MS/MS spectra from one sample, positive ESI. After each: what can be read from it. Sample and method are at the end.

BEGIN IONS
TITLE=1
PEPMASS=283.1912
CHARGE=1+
67.0552 476 C5H7+
81.0708 804 C6H9+
89.0605 776
93.0707 389 C7H9+
95.0863 999 C7H11+
107.0862 464 C8H11+
109.1018 737 C8H13+
121.1018 611 C9H13+
123.0811 473 C8H11O+
133.0866 366
133.1017 482 C10H13+
135.1174 415 C10H15+
247.1702 365 C16H23O2+ (loss of 2 H2O)
265.1812 729 C16H25O3+ (loss of H2O)
END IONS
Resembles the [M+H-H2O]+ spectrum of FA 18:2;O3 (m/z 311.2217); the precursor differs by -C2H4. (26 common, 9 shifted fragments) That gives C16H27O4+. The formula is firmer than the structure. Retention 15.2 min.

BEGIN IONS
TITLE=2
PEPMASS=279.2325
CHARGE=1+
67.0552 611 C5H7+
69.0708 138 C5H9+
81.0707 989 C6H9+
83.0863 157 C6H11+
93.0706 171 C7H9+
95.0863 999 C7H11+
107.0862 150 C8H11+
109.1018 544 C8H13+
121.1017 252 C9H13+
123.1174 249 C9H15+
135.1174 188 C10H15+
147.1174 135 C11H15+
149.0238 834
161.1329 159 C12H17+
END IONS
Composition C18H31O2+; not identified further. Likely class: Fatty Acyls. (p = 1.00). Retention 14.9 min.

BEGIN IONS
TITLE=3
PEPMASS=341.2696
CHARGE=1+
69.0709 134 C5H9+
81.0708 225 C6H9+
83.0864 113 C6H11+
93.0707 175 C7H9+
95.0500 270 C6H7O+
95.0863 203 C7H11+
97.0656 104 C6H9O+
107.0863 117 C8H11+
109.0655 999 C7H9O+
109.1019 156 C8H13+
111.0811 185 C7H11O+
121.1018 235 C9H13+
123.0811 91 C8H11O+
149.1331 126 C11H17+
END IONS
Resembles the [M+H]+ spectrum of methyl (2E,4E,8E)-7,13-dihydroxy-4,8,12-trimethyltetradeca-2,4,8-trienoate (COC(=O)C=CC(C)=CCC(O)C(C)=CCCC(C)C(C)O, m/z 311.2217); the precursor differs by +C2H6. 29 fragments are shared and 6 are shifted. Formula C20H36O4, [M+H]+. The formula is firmer than the structure. Retention 15.3 min.

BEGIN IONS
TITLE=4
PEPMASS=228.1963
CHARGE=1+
67.0552 246 C5H7+
69.0709 245 C5H9+
81.0707 429 C6H9+
83.0864 561 C6H11+
95.0863 999 C7H11+
97.1020 371 C7H13+
109.1019 773 C8H13+
111.0811 225 C7H11O+
119.0863 226 C9H11+
123.0811 196 C8H11O+
133.1019 270 C10H13+ (loss of C3H13NO2)
147.1175 236 C11H15+ (loss of C2H11NO2)
175.1488 897 C13H19+ (loss of 2 H2O + NH3)
193.1595 473 C13H21O+ (loss of H2O + NH3)
END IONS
Composition C13H26NO2+; not identified further. Likely class: Fatty Acyls. (p = 1.00). Retention 14.9 min.

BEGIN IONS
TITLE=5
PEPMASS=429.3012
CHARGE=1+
95.0863 840 C7H11+
107.0863 523 C8H11+
109.1019 553 C8H13+
121.1018 681 C9H13+
133.1016 573 C10H13+
135.1174 588 C10H15+
145.1018 606 C11H13+
147.1174 676 C11H15+
159.1174 999 C12H15+
161.1330 866 C12H17+
173.1332 632 C13H17+
253.1962 624
281.2274 860
411.2909 819 C27H39O3+ (loss of H2O)
END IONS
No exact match. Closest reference: Muricholic acid, CC(CCC(=O)O)C1CCC2C3C(O)C(O)C4CC(O)CCC4(C)C3CCC12C ([M+H-2H2O]+ 373.2737), shifted by +56.0262 (+C3H4O). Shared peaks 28, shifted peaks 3. Ion formula C27H41O4+. The link is tentative. Retention 15.0 min.

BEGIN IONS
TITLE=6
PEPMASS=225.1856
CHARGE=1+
67.0552 340 C5H7+
81.0707 662 C6H9+
83.0864 336 C6H11+
95.0863 999 C7H11+
107.0862 311 C8H11+
109.1018 639 C8H13+
123.1173 430 C9H15+
133.1018 362
175.0397 314
189.1283 352
189.1645 438 C14H21+ (loss of 2 H2O)
197.1907 918 C13H25O+ (loss of CO)
207.0660 428
207.1387 355
END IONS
Composition C14H25O2+; not identified further. (p = 1.00). Retention 15.3 min.

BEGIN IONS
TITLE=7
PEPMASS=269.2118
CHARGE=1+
81.0707 758 C6H9+
83.0863 360 C6H11+
95.0862 986 C7H11+
107.0862 433 C8H11+
109.1018 757 C8H13+
121.1018 603 C9H13+
123.0810 533 C8H11O+
133.1016 421 C10H13+
135.1171 374 C10H15+
175.1486 396 C13H19+ (loss of C3H10O3)
221.1543 999 C14H21O2+ (loss of C2H8O)
233.1543 834
251.1653 412
251.2019 504 C16H27O2+ (loss of H2O)
END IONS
Composition C16H29O3+; not identified further. (p = 0.93). Retention 15.0 min.
Possible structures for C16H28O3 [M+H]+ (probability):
- 7% oxacycloheptadecane-2,13-dione, O=C1CCCCCCCCCCC(=O)OCCCC1
- 5% oxacycloheptadecane-2,14-dione, O=C1CCCCCCCCCCCC(=O)OCCC1
- 88% other

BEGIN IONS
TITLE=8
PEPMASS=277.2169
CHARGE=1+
67.0552 211 C5H7+
79.0552 152 C6H7+
81.0708 305 C6H9+
93.0707 374 C7H9+
95.0863 337 C7H11+
107.0862 343 C8H11+
109.1019 303 C8H13+
121.1018 781 C9H13+
133.1018 174 C10H13+
135.1173 723 C10H15+
149.1331 303 C11H17+
235.1703 182 C15H23O2+ (loss of C3H6)
259.2063 153 C18H27O+ (loss of H2O)
277.2172 999 C18H29O2+ (precursor)
END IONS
Composition C18H29O2+; not identified further. (p = 1.00). Retention 14.9 min.

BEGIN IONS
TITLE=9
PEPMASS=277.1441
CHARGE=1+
81.0707 751 C6H9+
83.0864 709 C6H11+
93.0706 765 C7H9+
95.0862 779 C7H11+
107.0862 742 C8H11+
109.1019 626 C8H13+
121.1018 999 C9H13+
123.1174 777 C9H15+
135.1174 900 C10H15+
149.1330 567 C11H17+
199.1128 747 C14H15O+ (loss of C2H6O3)
213.1284 650 C15H17O+ (loss of CH2O2 + H2O)
241.1232 644 C16H17O2+ (loss of 2 H2O)
277.1435 708 C16H21O4+ (precursor)
END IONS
Tentative composition C16H21O4+. (p = 0.84). Retention 15.1 min.

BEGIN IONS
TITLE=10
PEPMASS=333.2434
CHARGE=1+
81.0708 213 C6H9+
95.0863 324 C7H11+
111.0811 922 C7H11O+
119.0861 205 C9H11+
123.0811 336 C8H11O+
159.1173 175 C12H15+
161.1330 234 C12H17+
187.1489 286 C14H19+
239.1801 270 C18H23+ (loss of C3H10O3)
255.2118 186 C19H27+ (loss of C2H6O3)
269.1911 744 C19H25O+ (loss of C2H8O2)
297.2223 999 C21H29O+ (loss of 2 H2O)
305.0934 461
315.2325 400 C21H31O2+ (loss of H2O)
END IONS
Composition C21H33O3+; not identified further. (p = 1.00). Retention 15.3 min.

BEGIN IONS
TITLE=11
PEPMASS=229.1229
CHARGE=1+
81.0708 119 C6H9+
91.0550 140 C7H7+
95.0863 194 C7H11+
105.0706 124 C8H9+
107.0863 164 C8H11+
109.1019 168 C8H13+
129.0705 148 C10H9+
135.0446 872 C8H7O2+ (loss of C7H10)
143.0861 316 C11H11+ (loss of C4H6O2)
149.0603 689 C9H9O2+ (loss of C6H8)
173.0605 153 C11H9O2+ (loss of C4H8)
175.1488 125
187.0761 179 C12H11O2+ (loss of C3H6)
229.1230 999 C15H17O2+ (precursor)
END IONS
Composition C15H17O2+; not identified further. (p = 0.99). Retention 15.0 min.

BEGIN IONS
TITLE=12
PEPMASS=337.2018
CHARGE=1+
95.0863 100 C7H11+
107.0863 104 C8H11+
135.0810 105 C9H11O+
139.1122 118 C9H15O+
151.0759 112 C9H11O2+
163.0758 999 C10H11O2+
165.0916 418 C10H13O2+
181.0864 88 C10H13O3+
203.1075 145 C13H15O2+
255.2117 118
273.2224 115
283.1709 147 C19H23O2+ (loss of 3 H2O)
301.1815 542 C19H25O3+ (loss of 2 H2O)
319.1918 599 C19H27O4+ (loss of H2O)
END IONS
Composition C19H29O5+; not identified further. (p = 1.00). Retention 14.9 min.

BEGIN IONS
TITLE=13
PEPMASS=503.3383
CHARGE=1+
95.0863 781 C7H11+
119.0860 703 C9H11+
121.1017 749 C9H13+
133.1018 603 C10H13+
145.1018 672 C11H13+
147.1172 725 C11H15+
159.1173 990 C12H15+
161.1330 579 C12H17+
173.1330 995 C13H17+
175.1490 999 C13H19+
187.1489 760 C14H19+
199.1491 619 C15H19+
201.1646 610 C15H21+
219.1385 663 C14H19O2+
END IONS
[M+H]+ of C30H46O6. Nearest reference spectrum ilexgeninA, O=C(O)C1(C)C(O)CCC2(C)C1CCC1(C)C2CC=C2C3C(C(=O)O)(CCC(C)C3(C)O)CCC21C; the fit is partial, so an isomer is as likely. Retention 15.0 min.

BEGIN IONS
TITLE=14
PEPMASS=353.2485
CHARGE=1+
81.0707 99 C6H9+
95.0863 114 C7H11+
109.0655 151 C7H9O+
109.1019 93 C8H13+
123.0811 153 C8H11O+
123.1174 107 C9H15+
125.0967 111 C8H13O+
127.0760 324 C7H11O2+
157.1016 94 C12H13+
211.1494 112 C16H19+
221.1541 147 C14H21O2+
317.2261 107
335.2387 479 C24H31O+ (loss of H2O)
353.2494 999 C24H33O2+ (precursor)
END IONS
Composition C24H33O2+; not identified further. May be an in-source fragment. (p = 0.98). Retention 15.2 min.

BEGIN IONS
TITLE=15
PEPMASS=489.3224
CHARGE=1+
95.0863 256 C7H11+
111.0811 332 C7H11O+
147.1173 304 C11H15+
149.1330 369 C11H17+
159.1174 321 C12H15+
161.1330 701 C12H17+
173.1331 572 C13H17+
175.1488 907 C13H19+
187.1489 541 C14H19+
191.1437 795 C13H19O+
193.1595 405 C13H21O+
355.2644 999 C24H35O2+
389.2853 274 C28H37O+
407.2961 384 C28H39O2+ (loss of CH6O4)
END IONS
C29H45O6+; most likely C29H44O6 as [M+H]+. No structure assigned. (p = 0.91). Retention 15.3 min.
Possible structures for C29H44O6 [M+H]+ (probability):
- 16% CC1(C)CCC2(C(=O)O)CCC3=C(CCC4C3(C)CCC3C4(C)CC(O)C(O)C3(C)C(=O)O)C2C1
- 84% other

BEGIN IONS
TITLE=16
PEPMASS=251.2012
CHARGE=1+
67.0552 493 C5H7+
81.0708 905 C6H9+
93.0707 351 C7H9+
95.0863 999 C7H11+
107.0862 383 C8H11+
109.1019 661 C8H13+
121.1018 671 C9H13+
123.0811 251 C8H11O+
123.1175 334 C9H15+
133.1018 433 C10H13+
135.1174 446 C10H15+
215.1801 395 C16H23+ (loss of 2 H2O)
233.1541 436
251.2015 435 C16H27O2+ (precursor)
END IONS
Composition C16H27O2+; not identified further. (p = 1.00). Retention 15.1 min.

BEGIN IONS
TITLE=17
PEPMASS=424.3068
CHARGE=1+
159.1173 31
175.1124 31
189.1283 39
195.1387 43 C12H19O2+
317.2277 44
325.2532 42 C23H33O+ (loss of CH9NO4)
335.2381 270 C24H31O+ (loss of H11NO4)
343.2642 67 C23H35O2+ (loss of CH7NO3)
353.2486 497 C24H33O2+ (loss of H9NO3)
371.2592 298 C24H35O3+ (loss of 2 H2O + NH3)
389.2697 999 C24H37O4+ (loss of H2O + NH3)
390.2737 30
END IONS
Composition C24H42NO5+; not identified further. (p = 1.00). Retention 15.1 min.

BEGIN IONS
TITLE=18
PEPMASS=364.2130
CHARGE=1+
91.0550 349 C7H7+
151.0761 65 C9H11O2+
151.1125 59 C10H15O+
154.0866 57 C8H12NO2+
166.0868 684 C9H12NO2+
196.0975 56 C10H14NO3+
208.0976 999 C11H14NO3+
220.0976 58 C12H14NO3+
248.1289 273 C14H18NO3+
276.1970 105 C17H26NO2+ (loss of C3H4O3)
286.1811 55 C18H24NO2+ (loss of C2H6O3)
304.1919 230 C18H26NO3+ (loss of C2H4O2)
318.2079 117 C19H28NO3+ (loss of CH2O2)
346.2032 110 C20H28NO4+ (loss of H2O)
END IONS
C20H30NO5+; most likely C20H29NO5 as [M+H]+. No structure assigned. (p = 0.90). Retention 14.9 min.

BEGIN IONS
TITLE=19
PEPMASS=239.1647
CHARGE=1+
69.0709 91 C5H9+
81.0708 107 C6H9+
95.0863 156 C7H11+
109.1018 117 C8H13+
119.0862 130 C9H11+
121.1018 196 C9H13+
123.0810 411 C8H11O+
133.1018 102 C10H13+
145.1017 268 C11H13+ (loss of C3H10O3)
161.1331 140 C12H17+ (loss of C2H6O3)
163.1123 999 C11H15O+ (loss of C3H8O2)
175.1488 112 C13H19+ (loss of CH2O2 + H2O)
203.1438 154 C14H19O+ (loss of 2 H2O)
221.1544 190 C14H21O2+ (loss of H2O)
END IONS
Level 3: related to the [M+H-H2O]+ ion of 5-hydroxyculmorin, CC1(C)C(O)CCC2(C)C3C(O)CC2(C)C(O)C31, with +O -CH2 (+1.9793 Da). (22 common, 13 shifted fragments) That gives C14H23O3+. The formula is firmer than the structure. Retention 15.0 min.

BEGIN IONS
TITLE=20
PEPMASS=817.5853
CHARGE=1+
147.1173 59 C11H15+
159.1173 73 C12H15+
161.1329 50 C12H17+
213.1645 53 C16H21+
231.1749 54 C16H23O+
245.1543 72 C16H21O2+
247.1699 136 C16H23O2+
259.1701 48 C17H23O2+
261.1857 76 C17H25O2+
319.2432 58 C24H31+
337.2538 99 C24H33O+
355.2638 999 C24H35O2+
356.2676 52
373.2744 820 C24H37O3+
END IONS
Composition C48H81O10+; not identified further. (p = 1.00). Retention 15.1 min.
Possible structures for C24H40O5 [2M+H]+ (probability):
- 30% cholic acid, CC(CCC(=O)O)C1CCC2C3C(O)CC4CC(O)CCC4(C)C3CC(O)C12C
- 70% other

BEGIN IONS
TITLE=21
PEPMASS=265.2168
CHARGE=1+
67.0552 377 C5H7+
81.0707 661 C6H9+
93.0706 375 C7H9+
95.0862 773 C7H11+
107.0862 370 C8H11+
109.1018 542 C8H13+
119.0860 304 C9H11+
121.1017 683 C9H13+
123.0809 313 C8H11O+
133.1017 515 C10H13+
135.1174 397 C10H15+
229.1958 364 C17H25+ (loss of 2 H2O)
247.2063 381 C17H27O+ (loss of H2O)
265.2173 999 C17H29O2+ (precursor)
END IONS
Composition C17H29O2+; not identified further. (p = 1.00). Retention 15.3 min.

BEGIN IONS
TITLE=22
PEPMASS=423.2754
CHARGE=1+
81.0708 155 C6H9+
93.0706 257 C7H9+
95.0863 309 C7H11+
107.0862 141 C8H11+
145.1017 204 C11H13+
147.1173 141 C11H15+
159.1174 151 C12H15+
305.2271 142
323.2381 291 C23H31O+
333.2224 175 C24H29O+ (loss of H10O5)
341.2487 619 C23H33O2+ (loss of CH6O4)
351.2329 400 C24H31O2+ (loss of H8O4)
369.2435 197 C24H33O3+ (loss of 3 H2O)
405.2650 999 C24H37O5+ (loss of H2O)
END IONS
Level 3: related to the [M+H]+ ion of a known compound, CC(CCC(=O)O)C1CCC2C3C(=O)C(O)C4CC(O)CCC4(C)C3CCC12C, with +O (+15.9949 Da). 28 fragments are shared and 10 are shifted. So [M+H]+ of C24H38O6. The link is tentative. Retention 14.9 min.

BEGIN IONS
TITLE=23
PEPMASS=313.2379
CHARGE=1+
67.0552 227 C5H7+
71.0864 475 C5H11+
81.0707 245 C6H9+
93.0706 220 C7H9+
95.0862 242 C7H11+
99.0811 638 C6H11O+
109.1018 300 C8H13+
125.0966 223 C8H13O+
135.1173 278 C10H15+
141.1278 999
163.1122 267 C11H15O+
169.1228 440 C10H17O2+
277.2171 740 C18H29O2+ (loss of 2 H2O)
295.2278 538 C18H31O3+ (loss of H2O)
END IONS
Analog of FA 18:2;O; mass difference +15.9949, +O. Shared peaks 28, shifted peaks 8. Ion C18H33O4+, neutral C18H32O4. The scaffold is a hypothesis. Retention 15.0 min.

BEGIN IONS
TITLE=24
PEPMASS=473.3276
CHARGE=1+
95.0863 195 C7H11+
119.0862 172 C9H11+
135.1173 242 C10H15+
145.1017 185 C11H13+
149.0966 999 C10H13O+
159.1173 221 C12H15+
161.1329 224 C12H17+
173.1331 302 C13H17+
175.1487 219 C13H19+
185.1331 270 C14H17+
187.1488 407 C14H19+
191.1437 247 C13H19O+
199.1489 203 C15H19+
233.1542 248 C15H21O2+
END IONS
Level 3: related to the [M+H]+ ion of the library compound, C=C(C)C1CCC2(C(=O)O)CCC3(C)C(CCC4C5(C)CCC(=O)C(C)(C)C5C(O)CC43C)C12, with +O -CH2 (+1.9793 Da). (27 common, 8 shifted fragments) Formula C29H44O5, [M+H]+. The scaffold is a hypothesis. Retention 15.0 min.

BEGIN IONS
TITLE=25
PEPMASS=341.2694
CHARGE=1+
69.0708 535 C5H9+
81.0707 950 C6H9+
83.0863 541 C6H11+
93.0706 549 C7H9+
95.0863 999 C7H11+
107.0862 739 C8H11+
109.0654 825
109.1018 953 C8H13+
111.0811 889 C7H11O+
121.1017 720 C9H13+
123.1174 716 C9H15+
137.1330 459 C10H17+
139.1122 685 C9H15O+
149.1329 593 C11H17+
END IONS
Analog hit: FA 18:1;O2 | [M+H-H2O]+ | delta +44.0262 | +C2H4O. 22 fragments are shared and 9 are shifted. That gives C20H37O4+. The scaffold is a hypothesis. Retention 14.9 min.

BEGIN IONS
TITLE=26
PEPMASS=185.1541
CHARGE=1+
57.0346 474 C3H5O+
69.0709 999 C5H9+
81.0708 434 C6H9+
83.0865 536 C6H11+
93.0706 505 C7H9+ (loss of C4H12O2)
95.0863 441 C7H11+ (loss of C4H10O2)
97.0655 435 C6H9O+ (loss of C5H12O)
107.0862 758 C8H11+ (loss of C3H10O2)
109.1019 904 C8H13+ (loss of C3H8O2)
117.9804 823
121.1018 713 C9H13+ (loss of C2H8O2)
123.1175 695 C9H15+ (loss of C2H6O2)
149.1332 598 C11H17+ (loss of 2 H2O)
167.1437 441 C11H19O+ (loss of H2O)
END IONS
C11H21O2+; most likely C11H20O2 as [M+H]+. No structure assigned. (p = 0.95). Retention 15.0 min.

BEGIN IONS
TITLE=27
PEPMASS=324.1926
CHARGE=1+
81.0707 50 C6H9+
95.0861 58 C7H11+
109.1018 51 C8H13+
111.0810 60 C7H11O+
120.0815 41 C8H10N+
121.1016 44 C9H13+
151.0504 53 C7H7N2O2+
165.1031 75 C9H13N2O+
193.0980 999 C10H13N2O2+
211.1086 113 C10H15N2O3+
278.1874 509 C15H24N3O2+ (loss of CH2O2)
296.2234 47
306.1783 47
324.1927 848 C16H26N3O4+ (precursor)
END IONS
C16H26N3O4+; most likely C16H25N3O4 as [M+H]+. No structure assigned. (p = 0.95). Retention 15.3 min.

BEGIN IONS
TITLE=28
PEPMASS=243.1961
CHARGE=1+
57.0709 104 C4H9+
67.0552 168 C5H7+
69.0709 123 C5H9+
81.0707 279 C6H9+
83.0864 342 C6H11+
95.0863 999 C7H11+
97.1020 111 C7H13+
109.1019 743 C8H13+
121.1019 94 C9H13+
123.1175 242 C9H15+
133.1017 102 C10H13+
165.1031 112
165.1644 378 C12H21+ (loss of C2H6O3)
183.1751 270 C12H23O+ (loss of C2H4O2)
END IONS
Composition C14H27O3+; not identified further. (p = 1.00). Retention 15.0 min.
Possible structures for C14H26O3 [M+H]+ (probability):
- 15% [(Z)-12-hydroxydodec-9-enyl] acetate, CC(=O)OCCCCCCCCC=CCCO
- 85% other

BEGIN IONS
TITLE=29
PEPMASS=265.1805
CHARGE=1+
67.0552 588 C5H7+
81.0707 730 C6H9+
93.0706 413 C7H9+
95.0863 999 C7H11+
107.0862 519 C8H11+
109.1018 677 C8H13+
119.0861 361 C9H11+
121.1018 640 C9H13+
133.1017 357 C10H13+
135.1174 388 C10H15+
145.1015 315 C11H13+
224.1249 525
226.0441 700
265.1811 321 C16H25O3+ (precursor)
END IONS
Composition C16H25O3+; not identified further. (p = 1.00). Retention 15.2 min.

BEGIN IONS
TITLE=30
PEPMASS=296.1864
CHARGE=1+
67.0553 111 C5H7+
71.0865 342 C5H11+
81.0707 151 C6H9+
95.0863 137 C7H11+
99.0812 408 C6H11O+
107.0863 103 C8H11+
109.1019 148 C8H13+
121.1017 106 C9H13+
162.0918 211 C10H12NO+
180.1026 910 C10H14NO2+
277.2175 98
278.1763 999 C16H24NO3+ (loss of H2O)
278.2202 134
296.1872 105 C16H26NO4+ (precursor)
END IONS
C16H26NO4+; most likely C16H25NO4 as [M+H]+. No structure assigned. (p = 0.96). Retention 15.1 min.

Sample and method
Organism: Mus musculus
Acquired on: Q-Exactive
Preparation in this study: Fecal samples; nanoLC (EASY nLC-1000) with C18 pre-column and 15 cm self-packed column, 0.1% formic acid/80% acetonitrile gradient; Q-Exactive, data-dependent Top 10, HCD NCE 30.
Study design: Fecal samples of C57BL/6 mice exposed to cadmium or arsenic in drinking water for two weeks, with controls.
Run details: time: 2 weeks exposure; method: nanoLC Q-Exactive positive DDA; medium: drinking water; material: feces; strain: C57BL/6
Study: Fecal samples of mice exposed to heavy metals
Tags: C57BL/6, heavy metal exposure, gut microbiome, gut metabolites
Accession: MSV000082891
